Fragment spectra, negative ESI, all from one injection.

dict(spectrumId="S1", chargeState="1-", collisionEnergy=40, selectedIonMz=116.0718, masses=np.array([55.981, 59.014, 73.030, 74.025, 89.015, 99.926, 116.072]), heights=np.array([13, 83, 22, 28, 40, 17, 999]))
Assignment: Ion formula C5H10NO2-; adduct and structure open. Likely class: Carboxylic acids and derivatives. Observed at 0.0 min.
Peak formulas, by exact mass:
59.014 = C2H3O2- (C3H7N lost)
73.030 = C3H5O2- (C2H5N lost)
74.025 = C2H4NO2- (C3H6 lost)
116.072 = C5H10NO2- precursor

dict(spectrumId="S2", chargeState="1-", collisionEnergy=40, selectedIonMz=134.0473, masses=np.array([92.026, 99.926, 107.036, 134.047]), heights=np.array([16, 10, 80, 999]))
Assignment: Ion formula C5H4N5-; adduct and structure open. Observed at 0.0 min.
Peak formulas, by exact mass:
92.026 = C4H2N3- (CH2N2 lost)
107.036 = C4H3N4- (HCN lost)
134.047 = C5H4N5- precursor

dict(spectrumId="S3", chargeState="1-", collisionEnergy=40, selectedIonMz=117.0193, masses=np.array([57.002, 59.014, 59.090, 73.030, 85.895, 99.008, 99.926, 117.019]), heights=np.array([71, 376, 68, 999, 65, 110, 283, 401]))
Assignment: Ion formula C4H5O4-; adduct and structure open. Observed at 0.1 min.
Peak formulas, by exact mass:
59.014 = C2H3O2- (C2H2O2 lost)
73.030 = C3H5O2- (CO2 lost)
99.008 = C4H3O3- (H2O lost)
117.019 = C4H5O4- precursor

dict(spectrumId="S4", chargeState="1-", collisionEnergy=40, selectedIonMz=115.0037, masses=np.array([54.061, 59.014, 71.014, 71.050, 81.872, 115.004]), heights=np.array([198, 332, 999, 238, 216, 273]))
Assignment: Ion formula C4H3O4-; adduct and structure open. Observed at 0.1 min.
Peak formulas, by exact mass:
59.014 = C2H3O2- (C2O2 lost)
71.014 = C3H3O2- (CO2 lost)
115.004 = C4H3O4- precursor

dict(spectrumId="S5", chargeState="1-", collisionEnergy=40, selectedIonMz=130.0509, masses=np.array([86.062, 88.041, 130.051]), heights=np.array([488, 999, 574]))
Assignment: Ion formula C5H8NO3-; adduct and structure open. Observed at 0.3 min.
Peak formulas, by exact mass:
86.062 = C4H8NO- (CO2 lost)
88.041 = C3H6NO2- (C2H2O lost)
130.051 = C5H8NO3- precursor

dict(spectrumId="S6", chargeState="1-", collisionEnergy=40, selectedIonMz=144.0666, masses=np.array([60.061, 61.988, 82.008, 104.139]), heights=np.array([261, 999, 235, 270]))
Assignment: Ion formula C6H10NO3-; adduct and structure open. Observed at 0.3 min.

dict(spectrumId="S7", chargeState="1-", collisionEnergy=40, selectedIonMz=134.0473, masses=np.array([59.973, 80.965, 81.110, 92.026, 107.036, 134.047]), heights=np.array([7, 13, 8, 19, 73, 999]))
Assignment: Ion formula C5H4N5-; adduct and structure open. Observed at 0.4 min.
Peak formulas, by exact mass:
92.026 = C4H2N3- (CH2N2 lost)
107.036 = C4H3N4- (HCN lost)
134.047 = C5H4N5- precursor

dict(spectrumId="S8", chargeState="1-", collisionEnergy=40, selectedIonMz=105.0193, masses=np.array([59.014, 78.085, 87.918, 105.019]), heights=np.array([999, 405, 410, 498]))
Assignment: Ion formula C3H5O4-; adduct and structure open. Observed at 0.5 min.
Peak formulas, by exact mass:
59.014 = C2H3O2- (CH2O2 lost)
105.019 = C3H5O4- precursor

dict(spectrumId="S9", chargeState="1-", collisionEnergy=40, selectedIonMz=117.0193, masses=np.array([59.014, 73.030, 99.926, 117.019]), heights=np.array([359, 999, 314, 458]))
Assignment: Ion formula C4H5O4-; adduct and structure open. Observed at 0.5 min.
Peak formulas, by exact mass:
59.014 = C2H3O2- (C2H2O2 lost)
73.030 = C3H5O2- (CO2 lost)
117.019 = C4H5O4- precursor

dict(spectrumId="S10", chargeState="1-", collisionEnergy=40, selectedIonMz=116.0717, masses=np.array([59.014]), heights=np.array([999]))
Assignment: Ion formula C5H10NO2-; adduct and structure open. Observed at 0.5 min.
Peak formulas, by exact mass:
59.014 = C2H3O2- (C3H7N lost)

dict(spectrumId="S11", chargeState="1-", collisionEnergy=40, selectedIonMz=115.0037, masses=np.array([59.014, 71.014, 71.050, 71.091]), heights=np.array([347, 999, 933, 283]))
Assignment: Ion formula C4H3O4-; adduct and structure open. Observed at 0.5 min.
Peak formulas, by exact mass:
59.014 = C2H3O2- (C2O2 lost)
71.014 = C3H3O2- (CO2 lost)

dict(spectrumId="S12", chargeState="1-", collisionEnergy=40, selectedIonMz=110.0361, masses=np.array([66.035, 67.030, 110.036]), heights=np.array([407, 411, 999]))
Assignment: C4H4N3O-; most likely C4H5N3O as [M-H]-. No structure assigned. Observed at 0.5 min.
Peak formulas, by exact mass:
67.030 = C3H3N2- (HNCO lost)
110.036 = C4H4N3O- precursor

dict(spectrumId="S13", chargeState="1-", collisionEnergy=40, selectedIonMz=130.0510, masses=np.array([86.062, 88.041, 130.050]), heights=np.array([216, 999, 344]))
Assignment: Ion formula C5H8NO3-; adduct and structure open. Likely class: Carboxylic acids and derivatives. Observed at 0.7 min.
Peak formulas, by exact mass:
86.062 = C4H8NO- (CO2 lost)
88.041 = C3H6NO2- (C2H2O lost)
130.050 = C5H8NO3- precursor

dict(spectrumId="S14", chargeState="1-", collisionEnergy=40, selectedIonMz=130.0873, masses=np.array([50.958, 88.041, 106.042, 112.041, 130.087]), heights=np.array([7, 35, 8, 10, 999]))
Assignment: Ion formula C6H12NO2-; adduct and structure open. Observed at 0.8 min.
Peak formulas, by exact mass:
88.041 = C3H6NO2- (C3H6 lost)
130.087 = C6H12NO2- precursor

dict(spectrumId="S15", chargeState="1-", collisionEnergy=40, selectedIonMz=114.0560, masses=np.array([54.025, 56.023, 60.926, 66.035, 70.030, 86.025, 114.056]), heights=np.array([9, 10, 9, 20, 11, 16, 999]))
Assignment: C5H8NO2-; most likely C5H9NO2 as [M-H]-. No structure assigned. Observed at 0.8 min.
Peak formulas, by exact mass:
66.035 = C4H4N- (CH4O2 lost)
70.030 = C3H4NO- (C2H4O lost)
86.025 = C3H4NO2- (C2H4 lost)
114.056 = C5H8NO2- precursor

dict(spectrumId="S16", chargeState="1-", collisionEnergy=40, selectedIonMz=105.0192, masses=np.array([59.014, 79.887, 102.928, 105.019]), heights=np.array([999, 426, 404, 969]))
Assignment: Ion formula C3H5O4-; adduct and structure open. Observed at 0.8 min.
Peak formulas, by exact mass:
59.014 = C2H3O2- (CH2O2 lost)
105.019 = C3H5O4- precursor

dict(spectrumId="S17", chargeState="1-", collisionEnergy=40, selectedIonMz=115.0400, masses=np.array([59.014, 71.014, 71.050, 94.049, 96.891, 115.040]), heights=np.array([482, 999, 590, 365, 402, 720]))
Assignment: C5H7O3-; most likely C5H8O3 as [M-H]-. No structure assigned. Observed at 1.0 min.
Peak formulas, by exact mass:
59.014 = C2H3O2- (C3H4O lost)
71.014 = C3H3O2- (C2H4O lost)
71.050 = C4H7O- (CO2 lost)
115.040 = C5H7O3- precursor
Candidates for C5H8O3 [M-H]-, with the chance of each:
34% 5-oxopentanoate, O=CCCCC(=O)O
10% 2,3-dimethyloxirane-2-carboxylic acid, CC1OC1(C)C(=O)O
3% 4-hydroxy-2-oxopentanal, CC(O)CC(=O)C=O (in silico)
53% none of these

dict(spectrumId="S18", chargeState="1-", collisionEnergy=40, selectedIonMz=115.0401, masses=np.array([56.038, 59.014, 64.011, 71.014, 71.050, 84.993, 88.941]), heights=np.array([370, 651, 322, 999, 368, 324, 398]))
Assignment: C5H7O3-; most likely C5H8O3 as [M-H]-. No structure assigned. Observed at 1.4 min.
Peak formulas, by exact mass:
59.014 = C2H3O2- (C3H4O lost)
71.014 = C3H3O2- (C2H4O lost)
71.050 = C4H7O- (CO2 lost)
84.993 = C3HO3- (C2H6 lost)
Candidates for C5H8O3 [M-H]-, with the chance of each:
14% 5-oxopentanoate, O=CCCCC(=O)O
12% 4-methyloxetane-2-carboxylic acid, CC1CC(C(=O)O)O1
5% 4-(1-hydroxyethyl)oxetan-2-one, CC(O)C1CC(=O)O1
69% none of these

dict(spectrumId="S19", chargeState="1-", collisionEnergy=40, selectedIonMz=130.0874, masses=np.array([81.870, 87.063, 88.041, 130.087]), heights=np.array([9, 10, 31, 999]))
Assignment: Ion formula C6H12NO2-; adduct and structure open. Observed at 2.3 min.
Peak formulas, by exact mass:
88.041 = C3H6NO2- (C3H6 lost)
130.087 = C6H12NO2- precursor

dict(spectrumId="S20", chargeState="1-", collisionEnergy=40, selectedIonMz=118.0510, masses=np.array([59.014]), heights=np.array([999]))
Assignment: C4H8NO3-; most likely C4H9NO3 as [M-H]-. No structure assigned. Likely class: Carboxylic acids and derivatives. Observed at 2.6 min.
Peak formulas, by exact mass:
59.014 = C2H3O2- (C2H5NO lost)
Candidates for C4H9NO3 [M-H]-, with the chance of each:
44% threonine, CC(O)C(N)C(=O)O
9% N-hydroxy-N-(2-hydroxyethyl)acetamide, CC(=O)N(O)CCO
8% .gamma.-Amino-.beta.-hydroxybutyric acid, NCC(O)CC(=O)O
8% N-ethoxy-N-hydroxyacetamide, CCON(O)C(C)=O
5% N-hydroxy-N-(1-hydroxyethyl)acetamide, CC(=O)N(O)C(C)O
26% none of these

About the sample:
Source: Homo sapiens
Acquired on: Thermo Q Exactive Plus Orbitrap
Material: peripheral blood myeloid cells
Clinical group: glioblastoma
Sample metadata: treatment: PBMC; chromatography: HILIC; Water''s Xbridge amide (100 x 3mm, 3.5 um)
Dataset: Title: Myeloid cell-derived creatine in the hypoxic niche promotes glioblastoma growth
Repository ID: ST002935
